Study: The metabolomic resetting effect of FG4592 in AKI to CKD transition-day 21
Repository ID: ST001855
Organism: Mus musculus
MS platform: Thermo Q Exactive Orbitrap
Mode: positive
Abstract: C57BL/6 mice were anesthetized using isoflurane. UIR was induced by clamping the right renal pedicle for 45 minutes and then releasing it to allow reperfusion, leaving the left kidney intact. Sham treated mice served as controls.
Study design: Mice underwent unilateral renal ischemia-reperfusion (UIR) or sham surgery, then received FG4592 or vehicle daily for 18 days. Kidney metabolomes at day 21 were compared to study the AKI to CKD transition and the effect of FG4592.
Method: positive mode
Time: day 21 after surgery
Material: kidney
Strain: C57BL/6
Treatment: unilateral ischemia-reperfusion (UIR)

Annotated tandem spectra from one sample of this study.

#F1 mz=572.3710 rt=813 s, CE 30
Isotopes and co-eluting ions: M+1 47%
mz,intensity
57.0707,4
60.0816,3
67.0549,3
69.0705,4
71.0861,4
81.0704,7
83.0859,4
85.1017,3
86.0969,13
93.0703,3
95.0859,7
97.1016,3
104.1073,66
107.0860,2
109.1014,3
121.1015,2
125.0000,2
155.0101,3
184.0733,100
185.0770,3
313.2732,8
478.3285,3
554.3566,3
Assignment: Main product ions: 184.0733 C5H15NO4P+, 104.1073 C5H14NO+. Fragments are those of a lysophosphatidylcholine. Mass fits LPC 22:4, C30H54NO7P, as [M+H]+.

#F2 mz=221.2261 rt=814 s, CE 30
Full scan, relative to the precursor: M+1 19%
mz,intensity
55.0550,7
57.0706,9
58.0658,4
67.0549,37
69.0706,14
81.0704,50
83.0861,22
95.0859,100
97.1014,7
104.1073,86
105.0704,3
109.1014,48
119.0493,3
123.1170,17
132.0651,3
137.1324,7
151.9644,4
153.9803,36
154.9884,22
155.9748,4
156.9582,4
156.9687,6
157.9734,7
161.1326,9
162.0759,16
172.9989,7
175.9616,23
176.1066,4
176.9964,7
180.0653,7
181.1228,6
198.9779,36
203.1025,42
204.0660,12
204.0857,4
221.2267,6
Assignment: The ion is C16H29+.

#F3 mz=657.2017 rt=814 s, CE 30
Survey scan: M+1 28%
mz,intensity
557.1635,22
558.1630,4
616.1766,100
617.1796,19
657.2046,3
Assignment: Unassigned.

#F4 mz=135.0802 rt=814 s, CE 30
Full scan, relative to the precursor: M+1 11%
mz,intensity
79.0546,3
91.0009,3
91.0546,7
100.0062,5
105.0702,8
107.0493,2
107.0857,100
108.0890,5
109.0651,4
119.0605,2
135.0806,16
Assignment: Main product ions: 107.0857 C8H11+, 105.0702 C8H9+, 91.0546 C7H7+. The ion is C9H11O+.

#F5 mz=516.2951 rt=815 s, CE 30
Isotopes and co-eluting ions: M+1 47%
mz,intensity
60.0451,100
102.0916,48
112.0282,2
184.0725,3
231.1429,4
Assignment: Not annotated.

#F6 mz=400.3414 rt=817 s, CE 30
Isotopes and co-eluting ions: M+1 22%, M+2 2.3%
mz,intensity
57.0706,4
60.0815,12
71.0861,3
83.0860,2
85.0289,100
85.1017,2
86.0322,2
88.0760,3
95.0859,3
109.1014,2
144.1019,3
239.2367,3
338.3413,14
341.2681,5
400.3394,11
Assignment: The ion is C23H46NO4+. Likely class: Fatty Acyls.

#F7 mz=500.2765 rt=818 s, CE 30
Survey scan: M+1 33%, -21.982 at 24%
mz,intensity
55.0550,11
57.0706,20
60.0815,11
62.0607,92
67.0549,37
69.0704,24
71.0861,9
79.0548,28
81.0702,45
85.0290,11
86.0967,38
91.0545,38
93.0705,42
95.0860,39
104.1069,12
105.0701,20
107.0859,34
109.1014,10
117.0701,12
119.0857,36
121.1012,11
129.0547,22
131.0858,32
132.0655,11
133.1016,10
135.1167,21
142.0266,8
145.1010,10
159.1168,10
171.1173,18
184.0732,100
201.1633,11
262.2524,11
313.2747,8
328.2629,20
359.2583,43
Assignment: The ion is C25H43NO7P+.

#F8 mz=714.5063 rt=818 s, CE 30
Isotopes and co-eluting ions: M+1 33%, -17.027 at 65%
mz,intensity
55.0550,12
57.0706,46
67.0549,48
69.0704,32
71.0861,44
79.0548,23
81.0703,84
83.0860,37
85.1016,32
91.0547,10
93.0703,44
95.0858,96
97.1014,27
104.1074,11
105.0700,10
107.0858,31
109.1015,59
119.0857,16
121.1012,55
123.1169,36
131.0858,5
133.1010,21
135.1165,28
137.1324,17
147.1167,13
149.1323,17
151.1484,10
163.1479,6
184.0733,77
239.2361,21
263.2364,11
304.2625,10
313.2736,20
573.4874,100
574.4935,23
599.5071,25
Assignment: The ion is C39H73NO8P+. Likely class: Glycerophospholipids.

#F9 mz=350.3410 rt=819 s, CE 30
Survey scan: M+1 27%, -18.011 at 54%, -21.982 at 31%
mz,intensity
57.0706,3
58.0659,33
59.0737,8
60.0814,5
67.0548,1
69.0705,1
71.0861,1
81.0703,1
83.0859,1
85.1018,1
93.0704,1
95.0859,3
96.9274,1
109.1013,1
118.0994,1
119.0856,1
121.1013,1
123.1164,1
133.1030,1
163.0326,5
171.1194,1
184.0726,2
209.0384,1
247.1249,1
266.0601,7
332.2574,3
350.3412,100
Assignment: Assigned ions: 95.0859 C7H11+, 60.0814 C3H10N+, 58.0659 C3H8N+, 57.0706 C4H9+. The ion is C23H44NO+.

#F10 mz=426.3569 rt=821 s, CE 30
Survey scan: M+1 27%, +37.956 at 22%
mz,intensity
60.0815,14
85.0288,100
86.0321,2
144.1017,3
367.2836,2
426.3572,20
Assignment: Fragment formulas: 85.0288 C4H5O2+, 60.0815 C3H10N+. The ion is C25H48NO4+. Likely class: Fatty Acyls.

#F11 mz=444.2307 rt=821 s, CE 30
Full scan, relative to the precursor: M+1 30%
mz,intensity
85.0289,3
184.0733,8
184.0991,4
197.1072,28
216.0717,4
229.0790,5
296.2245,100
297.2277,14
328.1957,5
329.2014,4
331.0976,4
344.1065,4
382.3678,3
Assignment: Not annotated.

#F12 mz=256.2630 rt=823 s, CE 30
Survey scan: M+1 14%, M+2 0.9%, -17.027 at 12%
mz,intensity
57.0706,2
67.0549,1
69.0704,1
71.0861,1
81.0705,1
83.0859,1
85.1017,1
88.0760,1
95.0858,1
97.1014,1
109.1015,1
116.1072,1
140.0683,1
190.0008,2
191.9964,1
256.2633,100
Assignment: The ion is C16H34NO+.

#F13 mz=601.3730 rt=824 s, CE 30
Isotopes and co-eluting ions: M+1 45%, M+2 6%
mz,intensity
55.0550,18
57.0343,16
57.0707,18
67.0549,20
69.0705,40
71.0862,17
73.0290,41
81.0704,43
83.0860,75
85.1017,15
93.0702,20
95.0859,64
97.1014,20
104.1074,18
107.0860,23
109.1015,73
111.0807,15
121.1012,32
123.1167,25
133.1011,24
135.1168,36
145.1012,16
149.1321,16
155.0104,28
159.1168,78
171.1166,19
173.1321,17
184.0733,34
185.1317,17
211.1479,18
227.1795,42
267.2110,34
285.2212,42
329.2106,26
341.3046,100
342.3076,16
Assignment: Main product ions: 341.3046 C21H41O3+, 159.1168 C12H15+, 83.0860 C6H11+. Formula only (level 4): C35H52O8, [M+H]+.

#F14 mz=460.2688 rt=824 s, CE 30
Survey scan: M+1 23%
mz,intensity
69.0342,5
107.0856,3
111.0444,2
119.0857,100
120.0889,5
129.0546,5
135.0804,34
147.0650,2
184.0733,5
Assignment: Peaks explained: 135.0804 C9H11O+, 129.0546 C6H9O3+, 119.0857 C9H11+. Precursor ion composition C26H38NO6+; no structure assigned.

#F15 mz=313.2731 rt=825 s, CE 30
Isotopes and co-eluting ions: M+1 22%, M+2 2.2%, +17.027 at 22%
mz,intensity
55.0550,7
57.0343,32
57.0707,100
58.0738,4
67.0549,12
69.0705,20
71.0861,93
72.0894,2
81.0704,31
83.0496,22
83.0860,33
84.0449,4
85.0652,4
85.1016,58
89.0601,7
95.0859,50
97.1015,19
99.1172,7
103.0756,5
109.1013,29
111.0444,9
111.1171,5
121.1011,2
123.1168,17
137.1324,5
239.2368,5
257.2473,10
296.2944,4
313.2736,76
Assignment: Lipid MG 16:0 (C19H38O4, [M+H-H2O]+); chains and positions are not fixed.

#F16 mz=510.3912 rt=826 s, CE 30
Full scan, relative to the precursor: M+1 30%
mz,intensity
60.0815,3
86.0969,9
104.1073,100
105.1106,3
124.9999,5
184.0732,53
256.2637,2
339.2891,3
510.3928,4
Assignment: Diagnostic: 184.0732 phosphocholine head group, 104.1073 choline. [M+H]+ of LPC O-18:0, C26H56NO6P; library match, given at the level the spectrum supports.

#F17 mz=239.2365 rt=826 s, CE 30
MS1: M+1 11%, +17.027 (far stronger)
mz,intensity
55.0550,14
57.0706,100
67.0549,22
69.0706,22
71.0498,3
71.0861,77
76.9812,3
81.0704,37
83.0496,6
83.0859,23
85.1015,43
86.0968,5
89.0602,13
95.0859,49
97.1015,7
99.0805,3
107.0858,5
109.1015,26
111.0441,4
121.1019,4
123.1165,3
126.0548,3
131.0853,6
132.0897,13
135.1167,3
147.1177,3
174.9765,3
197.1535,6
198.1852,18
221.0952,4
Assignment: Peaks explained: 95.0859 C7H11+, 85.1015 C6H13+, 71.0861 C5H11+, 57.0706 C4H9+. The ion is C16H31O+. Likely class: Fatty Acyls.

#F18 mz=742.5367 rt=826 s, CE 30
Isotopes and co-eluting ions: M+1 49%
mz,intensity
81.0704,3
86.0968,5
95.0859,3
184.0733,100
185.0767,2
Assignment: Fragment formulas: 184.0733 C5H15NO4P+, 86.0968 C5H12N+. The ion is C41H77NO8P+. Likely class: Glycerophospholipids.
